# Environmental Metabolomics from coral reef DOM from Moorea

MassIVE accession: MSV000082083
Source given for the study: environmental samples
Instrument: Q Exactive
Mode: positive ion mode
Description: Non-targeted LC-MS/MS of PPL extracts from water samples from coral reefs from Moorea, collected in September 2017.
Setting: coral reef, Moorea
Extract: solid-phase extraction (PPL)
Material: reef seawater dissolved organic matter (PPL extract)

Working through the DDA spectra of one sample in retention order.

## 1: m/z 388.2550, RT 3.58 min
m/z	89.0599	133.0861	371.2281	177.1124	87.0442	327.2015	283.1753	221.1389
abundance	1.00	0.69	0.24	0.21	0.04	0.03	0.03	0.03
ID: [M+NH4]+ of C16H34O9: Octaethylene glycol, OCCOCCOCCOCCOCCOCCOCCOCCO. Class: Organooxygen compounds. Confidence 0.91.
Peaks:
  89.0599 C4H9O2+
  133.0861 C6H13O3+
  177.1124 C8H17O4+
  371.2281 C16H35O9+ loss of NH3
Possible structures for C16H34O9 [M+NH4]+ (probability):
  Octaethylene glycol, OCCOCCOCCOCCOCCOCCOCCOCCO, p=91%
  not listed, p=9%

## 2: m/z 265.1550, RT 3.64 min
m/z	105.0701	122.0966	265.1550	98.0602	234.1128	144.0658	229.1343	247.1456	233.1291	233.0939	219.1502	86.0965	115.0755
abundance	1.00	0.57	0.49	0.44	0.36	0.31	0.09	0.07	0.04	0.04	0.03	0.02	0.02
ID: Composition C14H21N2O3+; not identified further. Confidence 1.00.
Peaks:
  98.0602 C5H8NO+ loss of C9H13NO2
  105.0701 C8H9+ loss of C6H12N2O3
  122.0966 C8H12N+ loss of C6H9NO3
  144.0658 C6H10NO3+ loss of C8H11N
  229.1343 C14H17N2O+ loss of 2 H2O
  233.1291 C13H17N2O2+ loss of CH4O
  234.1128 C13H16NO3+ loss of CH5N
  265.1550 precursor

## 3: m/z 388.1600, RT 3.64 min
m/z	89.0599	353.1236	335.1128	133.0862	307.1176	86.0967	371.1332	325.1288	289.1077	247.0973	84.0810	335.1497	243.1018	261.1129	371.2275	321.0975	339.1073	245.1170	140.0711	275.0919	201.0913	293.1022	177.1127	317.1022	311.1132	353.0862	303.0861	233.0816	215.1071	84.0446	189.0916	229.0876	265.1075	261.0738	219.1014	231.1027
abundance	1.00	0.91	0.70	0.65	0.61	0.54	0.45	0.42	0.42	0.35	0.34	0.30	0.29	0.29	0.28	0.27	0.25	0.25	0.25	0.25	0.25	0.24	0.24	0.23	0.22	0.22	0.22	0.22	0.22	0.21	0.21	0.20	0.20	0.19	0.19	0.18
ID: Composition C17H26NO9+; not identified further. Confidence 1.00.
Peaks:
  89.0599 C4H9O2+
  133.0862 C6H13O3+
  177.1127 C8H17O4+
  189.0916 C12H13O2+ loss of C5H13NO7
  201.0913 C13H13O2+ loss of C4H13NO7
  215.1071 C14H15O2+ loss of C3H11NO7
  219.1014 C13H15O3+ loss of C4H11NO6
  231.1027 C14H15O3+ loss of C3H11NO6
  243.1018 C15H15O3+ loss of C2H11NO6
  245.1170 C15H17O3+ loss of C2H9NO6
  247.0973 C14H15O4+ loss of C3H11NO5
  261.1129 C15H17O4+ loss of C2H9NO5
  265.1075 C14H17O5+ loss of C3H9NO4
  275.0919 C15H15O5+ loss of C2H11NO4
  289.1077 C16H17O5+ loss of CH9NO4
  293.1022 C15H17O6+ loss of C2H9NO3
  303.0861 C16H15O6+ loss of CH11NO3
  307.1176 C16H19O6+ loss of CH7NO3
  311.1132 C15H19O7+ loss of C2H7NO2
  317.1022 C17H17O6+ loss of H9NO3
  321.0975 C16H17O7+ loss of CH9NO2
  325.1288 C16H21O7+ loss of CH5NO2
  335.1128 C17H19O7+ loss of 2 H2O + NH3
  339.1073 C16H19O8+ loss of CH7NO
  353.1236 C17H21O8+ loss of H2O + NH3
  371.1332 C17H23O9+ loss of NH3

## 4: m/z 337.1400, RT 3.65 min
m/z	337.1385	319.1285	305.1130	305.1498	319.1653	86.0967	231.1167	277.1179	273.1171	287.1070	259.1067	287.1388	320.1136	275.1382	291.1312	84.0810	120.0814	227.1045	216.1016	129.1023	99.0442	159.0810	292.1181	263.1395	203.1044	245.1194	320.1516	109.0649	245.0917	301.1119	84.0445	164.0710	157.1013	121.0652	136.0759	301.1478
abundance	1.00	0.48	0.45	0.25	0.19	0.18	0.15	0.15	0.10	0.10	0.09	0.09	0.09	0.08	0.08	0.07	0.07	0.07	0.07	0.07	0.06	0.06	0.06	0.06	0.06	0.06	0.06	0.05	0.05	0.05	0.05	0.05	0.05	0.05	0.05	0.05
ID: Ion formula probably C16H21N2O6+. Confidence 0.76.
Peaks:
  84.0445 C4H6NO+
  84.0810 C5H10N+
  86.0967 C5H12N+
  99.0442 C5H7O2+
  109.0649 C7H9O+
  120.0814 C8H10N+
  121.0652 C8H9O+
  129.1023 C6H13N2O+
  136.0759 C8H10NO+
  157.1013 C12H13+ loss of C4H8N2O6
  159.0810 C11H11O+ loss of C5H10N2O5
  164.0710 C9H10NO2+ loss of C7H11NO4
  216.1016 C13H14NO2+ loss of C3H7NO4
  245.0917 C13H13N2O3+ loss of C3H8O3
  263.1395 C14H19N2O3+ loss of C2H2O3
  277.1179 C14H17N2O4+ loss of C2H4O2
  292.1181 C15H18NO5+ loss of CH3NO
  305.1130 C15H17N2O5+ loss of CH4O
  319.1285 C16H19N2O5+ loss of H2O
  320.1136 C16H18NO6+ loss of NH3
  337.1385 precursor

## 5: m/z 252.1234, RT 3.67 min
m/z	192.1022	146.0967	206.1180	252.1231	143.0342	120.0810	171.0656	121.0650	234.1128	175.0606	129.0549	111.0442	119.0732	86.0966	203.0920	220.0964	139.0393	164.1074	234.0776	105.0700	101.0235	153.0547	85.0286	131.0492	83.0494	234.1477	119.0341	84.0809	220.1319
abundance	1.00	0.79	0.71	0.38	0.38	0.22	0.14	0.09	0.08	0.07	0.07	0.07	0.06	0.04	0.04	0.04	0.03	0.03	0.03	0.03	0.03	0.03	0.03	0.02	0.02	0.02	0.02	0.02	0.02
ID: Likely formula C13H17NO4 ([M+H]+, ion C13H18NO4+). Confidence 1.00.
Peaks:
  111.0442 C6H7O2+ loss of C7H11NO2
  120.0810 C8H10N+ loss of C5H8O4
  121.0650 C8H9O+ loss of C5H9NO3
  129.0549 C6H9O3+ loss of C7H9NO
  143.0342 C6H7O4+ loss of C7H11N
  146.0967 C10H12N+ loss of C3H6O4
  171.0656 C8H11O4+ loss of C5H7N
  192.1022 C11H14NO2+ loss of C2H4O2
  206.1180 C12H16NO2+ loss of CH2O2
  234.1128 C13H16NO3+ loss of H2O
  252.1231 precursor

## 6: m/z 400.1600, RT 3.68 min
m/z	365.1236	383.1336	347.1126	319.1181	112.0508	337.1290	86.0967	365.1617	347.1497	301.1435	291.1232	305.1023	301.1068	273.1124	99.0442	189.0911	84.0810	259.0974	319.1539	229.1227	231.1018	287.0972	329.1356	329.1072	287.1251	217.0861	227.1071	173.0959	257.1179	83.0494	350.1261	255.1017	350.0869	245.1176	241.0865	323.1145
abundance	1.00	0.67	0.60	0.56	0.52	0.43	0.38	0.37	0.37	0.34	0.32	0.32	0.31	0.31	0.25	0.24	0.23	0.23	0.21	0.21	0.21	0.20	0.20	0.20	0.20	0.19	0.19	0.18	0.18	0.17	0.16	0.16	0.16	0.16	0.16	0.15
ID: Composition C18H26NO9+; not identified further. Confidence 1.00.
Peaks:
  83.0494 C5H7O+
  99.0442 C5H7O2+
  173.0959 C12H13O+
  189.0911 C12H13O2+
  217.0861 C13H13O3+ loss of C5H13NO6
  227.1071 C15H15O2+ loss of C3H11NO7
  229.1227 C15H17O2+ loss of C3H9NO7
  231.1018 C14H15O3+ loss of C4H11NO6
  241.0865 C15H13O3+ loss of C3H13NO6
  245.1176 C15H17O3+ loss of C3H9NO6
  255.1017 C16H15O3+ loss of C2H11NO6
  257.1179 C16H17O3+ loss of C2H9NO6
  259.0974 C15H15O4+ loss of C3H11NO5
  273.1124 C16H17O4+ loss of C2H9NO5
  291.1232 C16H19O5+ loss of C2H7NO4
  301.1068 C17H17O5+ loss of CH9NO4
  305.1023 C16H17O6+ loss of C2H9NO3
  319.1181 C17H19O6+ loss of CH7NO3
  337.1290 C17H21O7+ loss of CH5NO2
  347.1126 C18H19O7+ loss of 2 H2O + NH3
  365.1236 C18H21O8+ loss of H2O + NH3
  383.1336 C18H23O9+ loss of NH3

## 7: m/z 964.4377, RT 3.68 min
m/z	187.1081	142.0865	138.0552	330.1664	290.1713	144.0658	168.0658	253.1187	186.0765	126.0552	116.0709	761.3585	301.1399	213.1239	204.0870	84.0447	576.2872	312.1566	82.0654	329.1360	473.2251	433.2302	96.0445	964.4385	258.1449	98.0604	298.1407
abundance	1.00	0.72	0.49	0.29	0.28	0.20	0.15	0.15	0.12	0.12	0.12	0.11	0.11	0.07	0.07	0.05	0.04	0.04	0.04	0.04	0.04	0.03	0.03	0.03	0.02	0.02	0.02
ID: Likely formula C40H65N7O20 ([M+H]+, ion C40H66N7O20+). Confidence 0.91.
Peaks:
  82.0654 C5H8N+
  84.0447 C4H6NO+
  116.0709 C5H10NO2+
  126.0552 C6H8NO2+
  138.0552 C7H8NO2+
  142.0865 C7H12NO2+
  144.0658 C6H10NO3+
  168.0658 C8H10NO3+
  186.0765 C8H12NO4+
  187.1081 C8H15N2O3+
  204.0870 C8H14NO5+
  213.1239 C10H17N2O3+
  253.1187 C12H17N2O4+
  290.1713 C12H24N3O5+
  301.1399 C13H21N2O6+
  329.1360 C15H17N6O3+
  330.1664 C14H24N3O6+
  761.3585 C32H53N6O15+
  964.4385 precursor

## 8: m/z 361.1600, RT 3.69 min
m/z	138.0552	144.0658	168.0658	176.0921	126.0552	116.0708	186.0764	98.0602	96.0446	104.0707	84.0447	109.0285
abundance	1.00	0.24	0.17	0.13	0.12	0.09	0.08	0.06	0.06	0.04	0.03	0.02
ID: Ion formula probably C15H25N2O8+. Confidence 0.62.
Peaks:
  96.0446 C5H6NO+
  98.0602 C5H8NO+
  104.0707 C4H10NO2+
  116.0708 C5H10NO2+
  126.0552 C6H8NO2+
  138.0552 C7H8NO2+
  144.0658 C6H10NO3+
  168.0658 C8H10NO3+ loss of C7H15NO5
  176.0921 C7H14NO4+ loss of C8H11NO4
  186.0764 C8H12NO4+ loss of C7H13NO4
Possible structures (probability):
  COC(=O)C(C)NC(=O)C(C)OC1C(O)C2COC(O2)C1NC(C)=O as [M+H]+ (in silico), p=9%
  COC(=O)C(C)NC(=O)C(C)OC1C(O)C(CO)OC(O)C1NC(C)=O as [M+H-H2O]+ (in silico), p=4%
  not listed, p=87%

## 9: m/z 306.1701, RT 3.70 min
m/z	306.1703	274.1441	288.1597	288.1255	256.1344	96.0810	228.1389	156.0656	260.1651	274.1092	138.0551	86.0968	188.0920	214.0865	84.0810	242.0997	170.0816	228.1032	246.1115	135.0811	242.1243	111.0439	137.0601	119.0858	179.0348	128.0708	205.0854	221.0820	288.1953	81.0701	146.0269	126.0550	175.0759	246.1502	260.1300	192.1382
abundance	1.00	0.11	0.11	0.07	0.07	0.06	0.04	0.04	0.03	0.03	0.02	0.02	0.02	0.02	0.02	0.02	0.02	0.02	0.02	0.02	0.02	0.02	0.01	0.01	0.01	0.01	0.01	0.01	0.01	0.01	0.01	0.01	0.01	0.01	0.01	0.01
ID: Composition C17H24NO4+; not identified further. Confidence 0.98.
Peaks:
  81.0701 C6H9+
  84.0810 C5H10N+
  86.0968 C5H12N+
  96.0810 C6H10N+
  111.0439 C6H7O2+ loss of C11H17NO2
  119.0858 C9H11+ loss of C8H13NO4
  126.0550 C6H8NO2+ loss of C11H16O2
  128.0708 C6H10NO2+ loss of C11H14O2
  135.0811 C9H11O+ loss of C8H13NO3
  137.0601 C8H9O2+ loss of C9H15NO2
  138.0551 C7H8NO2+ loss of C10H16O2
  156.0656 C7H10NO3+ loss of C10H14O
  170.0816 C8H12NO3+ loss of C9H12O
  175.0759 C11H11O2+ loss of C6H13NO2
  179.0348 C9H7O4+ loss of C8H17N
  188.0920 C8H14NO4+ loss of C9H10
  192.1382 C12H18NO+ loss of C5H6O3
  205.0854 C12H13O3+ loss of C5H11NO
  221.0820 C12H13O4+ loss of C5H11N
  228.1032 C14H14NO2+ loss of C3H10O2
  228.1389 C15H18NO+ loss of C2H6O3
  246.1502 C15H20NO2+ loss of C2H4O2
  256.1344 C16H18NO2+ loss of CH6O2
  260.1651 C16H22NO2+ loss of CH2O2
  274.1441 C16H20NO3+ loss of CH4O
  288.1597 C17H22NO3+ loss of H2O
  306.1703 precursor
Possible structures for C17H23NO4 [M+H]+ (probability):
  COC1CC=C2CCN3CCCC4(O)COC(=O)C=C4C23C1, p=14%
  COC1CC=C2CCN3CCCC4(CO)OC(=O)C=C4C23C1, p=4%
  not listed, p=82%

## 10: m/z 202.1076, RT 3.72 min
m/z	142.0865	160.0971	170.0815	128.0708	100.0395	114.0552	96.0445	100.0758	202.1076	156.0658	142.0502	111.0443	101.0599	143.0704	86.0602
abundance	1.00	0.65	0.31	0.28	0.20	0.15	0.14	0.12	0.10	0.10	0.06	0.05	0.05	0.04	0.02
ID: Composition C9H16NO4+; not identified further. Confidence 1.00.
Peaks:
  96.0445 C5H6NO+ loss of C4H10O3
  100.0395 C4H6NO2+ loss of C5H10O2
  100.0758 C5H10NO+ loss of C4H6O3
  101.0599 C5H9O2+ loss of C4H7NO2
  111.0443 C6H7O2+ loss of C3H9NO2
  114.0552 C5H8NO2+ loss of C4H8O2
  128.0708 C6H10NO2+ loss of C3H6O2
  142.0502 C6H8NO3+ loss of C3H8O
  142.0865 C7H12NO2+ loss of C2H4O2
  143.0704 C7H11O3+ loss of C2H5NO
  156.0658 C7H10NO3+ loss of C2H6O
  160.0971 C7H14NO3+ loss of C2H2O
  170.0815 C8H12NO3+ loss of CH4O
  202.1076 precursor

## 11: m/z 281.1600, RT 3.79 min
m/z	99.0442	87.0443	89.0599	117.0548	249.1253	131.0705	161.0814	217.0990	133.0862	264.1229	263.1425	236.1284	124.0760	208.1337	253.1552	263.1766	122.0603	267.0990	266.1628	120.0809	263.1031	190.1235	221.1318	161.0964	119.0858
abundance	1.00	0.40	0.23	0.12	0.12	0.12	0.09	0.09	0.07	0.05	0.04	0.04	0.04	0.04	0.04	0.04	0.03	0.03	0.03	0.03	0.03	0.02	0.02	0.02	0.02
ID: Likely formula C12H24O7 ([M+H]+, ion C12H25O7+). Confidence 0.96.
Peaks:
  87.0443 C4H7O2+ loss of C8H18O5
  89.0599 C4H9O2+ loss of C8H16O5
  99.0442 C5H7O2+ loss of C7H18O5
  117.0548 C5H9O3+ loss of C7H16O4
  131.0705 C6H11O3+ loss of C6H14O4
  133.0862 C6H13O3+ loss of C6H12O4
  161.0814 C7H13O4+ loss of C5H12O3
Possible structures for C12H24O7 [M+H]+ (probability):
  COC(=O)CCOCCOCCOCCOCCO, p=30%
  COCCOC(=O)CCOCCOCCOCCO (in silico), p=4%
  not listed, p=66%

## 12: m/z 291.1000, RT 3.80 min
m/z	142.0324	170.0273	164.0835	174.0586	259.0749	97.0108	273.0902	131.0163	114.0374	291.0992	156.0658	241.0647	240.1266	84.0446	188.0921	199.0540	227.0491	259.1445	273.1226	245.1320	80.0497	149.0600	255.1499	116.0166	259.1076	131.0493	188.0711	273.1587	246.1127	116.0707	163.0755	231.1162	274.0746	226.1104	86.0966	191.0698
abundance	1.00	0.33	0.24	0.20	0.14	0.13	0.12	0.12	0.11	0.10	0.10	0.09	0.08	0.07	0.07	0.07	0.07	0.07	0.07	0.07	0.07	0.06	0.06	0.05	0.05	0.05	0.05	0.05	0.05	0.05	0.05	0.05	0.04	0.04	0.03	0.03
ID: Composition C11H19N2O5S+; not identified further. Confidence 0.98.
Peaks:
  80.0497 C5H6N+
  84.0446 C4H6NO+
  97.0108 C5H5S+ loss of C6H14N2O5
  114.0374 C5H8NS+ loss of C6H11NO5
  116.0166 C4H6NOS+ loss of C7H13NO4
  116.0707 C5H10NO2+ loss of C6H9NO3S
  131.0163 C5H7O2S+ loss of C6H12N2O3
  131.0493 C9H7O+ loss of C2H12N2O4S
  142.0324 C6H8NOS+ loss of C5H11NO4
  149.0600 C9H9O2+ loss of C2H10N2O3S
  156.0658 C7H10NO3+ loss of C4H9NO2S
  163.0755 C10H11O2+ loss of CH8N2O3S
  164.0835 C10H12O2+•
  170.0273 C7H8NO2S+ loss of C4H11NO3
  174.0586 C7H12NO2S+ loss of C4H7NO3
  188.0711 C11H10NO2+ loss of H9NO3S
  188.0921 C8H14NO4+ loss of C3H5NOS
  199.0540 C8H11N2O2S+ loss of C3H8O3
  227.0491 C9H11N2O3S+ loss of C2H8O2
  241.0647 C10H13N2O3S+ loss of CH6O2
  259.0749 C10H15N2O4S+ loss of CH4O
  273.0902 C11H17N2O4S+ loss of H2O
  274.0746 C11H16NO5S+ loss of NH3
  291.0992 precursor

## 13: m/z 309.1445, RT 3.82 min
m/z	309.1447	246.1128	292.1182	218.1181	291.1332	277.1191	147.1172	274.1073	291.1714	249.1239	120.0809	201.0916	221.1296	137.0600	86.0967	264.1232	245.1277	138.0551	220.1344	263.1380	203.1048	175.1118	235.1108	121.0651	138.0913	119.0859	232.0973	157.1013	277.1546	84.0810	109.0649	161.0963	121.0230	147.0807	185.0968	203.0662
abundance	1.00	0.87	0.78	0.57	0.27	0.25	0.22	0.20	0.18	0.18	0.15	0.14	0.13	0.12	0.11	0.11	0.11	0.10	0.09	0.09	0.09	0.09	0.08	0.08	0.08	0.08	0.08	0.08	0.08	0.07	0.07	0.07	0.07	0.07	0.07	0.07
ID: Composition C15H21N2O5+; not identified further. Confidence 0.99.
Peaks:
  84.0810 C5H10N+
  86.0967 C5H12N+
  109.0649 C7H9O+
  119.0859 C9H11+ loss of C6H10N2O5
  120.0809 C8H10N+ loss of C7H11NO5
  121.0651 C8H9O+ loss of C7H12N2O4
  137.0600 C8H9O2+ loss of C7H12N2O3
  138.0551 C7H8NO2+ loss of C8H13NO3
  138.0913 C8H12NO+ loss of C7H9NO4
  147.0807 C10H11O+ loss of C5H10N2O4
  147.1172 C11H15+ loss of C4H6N2O5
  157.1013 C12H13+ loss of C3H8N2O5
  161.0963 C11H13O+ loss of C4H8N2O4
  175.1118 C12H15O+ loss of C3H6N2O4
  185.0968 C13H13O+ loss of C2H8N2O4
  201.0916 C13H13O2+ loss of C2H8N2O3
  203.0662 C7H11N2O5+ loss of C8H10
  218.1181 C13H16NO2+ loss of C2H5NO3
  220.1344 C13H18NO2+ loss of C2H3NO3
  221.1296 C12H17N2O2+ loss of C3H4O3
  232.0973 C13H14NO3+ loss of C2H7NO2
  246.1128 C14H16NO3+ loss of CH5NO2
  249.1239 C13H17N2O3+ loss of C2H4O2
  264.1232 C14H18NO4+ loss of CH3NO
  274.1073 C15H16NO4+ loss of H2O + NH3
  277.1191 C14H17N2O4+ loss of CH4O
  292.1182 C15H18NO5+ loss of NH3
  309.1447 precursor

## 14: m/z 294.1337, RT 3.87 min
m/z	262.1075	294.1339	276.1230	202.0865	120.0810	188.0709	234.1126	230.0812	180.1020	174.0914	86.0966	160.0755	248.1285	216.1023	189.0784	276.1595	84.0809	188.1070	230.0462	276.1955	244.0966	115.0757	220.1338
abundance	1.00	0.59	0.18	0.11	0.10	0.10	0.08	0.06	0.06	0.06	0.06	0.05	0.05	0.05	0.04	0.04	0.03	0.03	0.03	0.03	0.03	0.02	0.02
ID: Likely formula C15H19NO5 ([M+H]+, ion C15H20NO5+). Confidence 0.89.
Peaks:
  86.0966 C5H12N+
  120.0810 C8H10N+ loss of C7H10O5
  160.0755 C10H10NO+ loss of C5H10O4
  174.0914 C11H12NO+ loss of C4H8O4
  180.1020 C10H14NO2+ loss of C5H6O3
  188.0709 C11H10NO2+ loss of C4H10O3
  202.0865 C12H12NO2+ loss of C3H8O3
  216.1023 C13H14NO2+ loss of C2H6O3
  230.0812 C13H12NO3+ loss of C2H8O2
  234.1126 C13H16NO3+ loss of C2H4O2
  248.1285 C14H18NO3+ loss of CH2O2
  262.1075 C14H16NO4+ loss of CH4O
  276.1230 C15H18NO4+ loss of H2O
  294.1339 precursor

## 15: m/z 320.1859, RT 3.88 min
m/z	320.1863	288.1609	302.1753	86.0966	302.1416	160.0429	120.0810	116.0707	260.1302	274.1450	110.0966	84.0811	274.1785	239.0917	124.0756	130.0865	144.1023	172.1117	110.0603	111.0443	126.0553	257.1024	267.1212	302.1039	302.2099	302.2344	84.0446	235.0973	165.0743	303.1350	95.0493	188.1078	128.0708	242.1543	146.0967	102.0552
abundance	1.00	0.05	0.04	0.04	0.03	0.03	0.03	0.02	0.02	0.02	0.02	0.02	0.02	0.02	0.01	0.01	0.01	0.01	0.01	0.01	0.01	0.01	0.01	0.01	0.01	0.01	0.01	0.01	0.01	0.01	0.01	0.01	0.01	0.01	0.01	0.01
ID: Composition C18H26NO4+; not identified further. Confidence 0.95.
Peaks:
  84.0446 C4H6NO+
  84.0811 C5H10N+
  86.0966 C5H12N+
  95.0493 C6H7O+
  102.0552 C4H8NO2+
  110.0603 C6H8NO+
  110.0966 C7H12N+
  111.0443 C6H7O2+
  116.0707 C5H10NO2+
  120.0810 C8H10N+
  124.0756 C7H10NO+ loss of C11H16O3
  126.0553 C6H8NO2+ loss of C12H18O2
  128.0708 C6H10NO2+ loss of C12H16O2
  130.0865 C6H12NO2+ loss of C12H14O2
  144.1023 C7H14NO2+ loss of C11H12O2
  146.0967 C10H12N+ loss of C8H14O4
  172.1117 C12H14N+ loss of C6H12O4
  188.1078 C12H14NO+ loss of C6H12O3
  235.0973 C13H15O4+ loss of C5H11N
  242.1543 C16H20NO+ loss of C2H6O3
  274.1450 C16H20NO3+ loss of C2H6O
  288.1609 C17H22NO3+ loss of CH4O
  302.1753 C18H24NO3+ loss of H2O
  320.1863 precursor

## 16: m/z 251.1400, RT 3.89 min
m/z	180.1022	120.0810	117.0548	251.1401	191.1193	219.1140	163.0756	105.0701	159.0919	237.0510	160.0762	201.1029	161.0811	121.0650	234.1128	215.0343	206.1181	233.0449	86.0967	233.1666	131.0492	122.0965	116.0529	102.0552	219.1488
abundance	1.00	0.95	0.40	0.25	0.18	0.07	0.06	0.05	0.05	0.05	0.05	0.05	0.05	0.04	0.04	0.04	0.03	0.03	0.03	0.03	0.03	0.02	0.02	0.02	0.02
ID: Likely formula C13H18N2O3 ([M+H]+, ion C13H19N2O3+). Confidence 0.99.
Peaks:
  105.0701 C8H9+ loss of C5H10N2O3
  117.0548 C5H9O3+ loss of C8H10N2
  120.0810 C8H10N+ loss of C5H9NO3
  159.0919 C10H11N2+ loss of C3H8O3
  160.0762 C10H10NO+ loss of C3H9NO2
  163.0756 C10H11O2+ loss of C3H8N2O
  180.1022 C10H14NO2+ loss of C3H5NO
  201.1029 C12H13N2O+ loss of CH6O2
  219.1140 C12H15N2O2+ loss of CH4O
  251.1401 precursor

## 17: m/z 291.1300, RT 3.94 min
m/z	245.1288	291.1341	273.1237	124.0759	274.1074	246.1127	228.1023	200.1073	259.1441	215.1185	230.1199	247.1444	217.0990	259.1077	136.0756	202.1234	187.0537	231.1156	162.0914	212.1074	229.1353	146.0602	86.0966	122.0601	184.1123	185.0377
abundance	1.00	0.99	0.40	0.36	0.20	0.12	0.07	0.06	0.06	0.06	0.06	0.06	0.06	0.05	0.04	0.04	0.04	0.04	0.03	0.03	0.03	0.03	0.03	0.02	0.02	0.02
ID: Unassigned.

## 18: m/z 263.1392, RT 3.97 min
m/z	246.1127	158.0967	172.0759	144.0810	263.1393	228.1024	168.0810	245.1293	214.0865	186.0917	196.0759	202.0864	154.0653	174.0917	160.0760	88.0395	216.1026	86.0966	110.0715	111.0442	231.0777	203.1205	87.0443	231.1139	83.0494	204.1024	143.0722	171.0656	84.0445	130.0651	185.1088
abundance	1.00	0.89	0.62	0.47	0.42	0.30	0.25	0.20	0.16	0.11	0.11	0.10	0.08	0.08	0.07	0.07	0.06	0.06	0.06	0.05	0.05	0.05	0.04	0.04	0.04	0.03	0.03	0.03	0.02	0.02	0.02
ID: Composition C14H19N2O3+; not identified further. Confidence 1.00.
Peaks:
  86.0966 C5H12N+ loss of C9H7NO3
  87.0443 C4H7O2+ loss of C10H12N2O
  88.0395 C3H6NO2+ loss of C11H13NO
  111.0442 C6H7O2+ loss of C8H12N2O
  144.0810 C10H10N+ loss of C4H9NO3
  154.0653 C11H8N+ loss of C3H11NO3
  158.0967 C11H12N+ loss of C3H7NO3
  160.0760 C10H10NO+ loss of C4H9NO2
  168.0810 C12H10N+ loss of C2H9NO3
  172.0759 C11H10NO+ loss of C3H9NO2
  174.0917 C11H12NO+ loss of C3H7NO2
  186.0917 C12H12NO+ loss of C2H7NO2
  196.0759 C13H10NO+ loss of CH9NO2
  202.0864 C12H12NO2+ loss of C2H7NO
  214.0865 C13H12NO2+ loss of CH7NO
  216.1026 C13H14NO2+ loss of CH5NO
  228.1024 C14H14NO2+ loss of H2O + NH3
  245.1293 C14H17N2O2+ loss of H2O
  246.1127 C14H16NO3+ loss of NH3
  263.1393 precursor
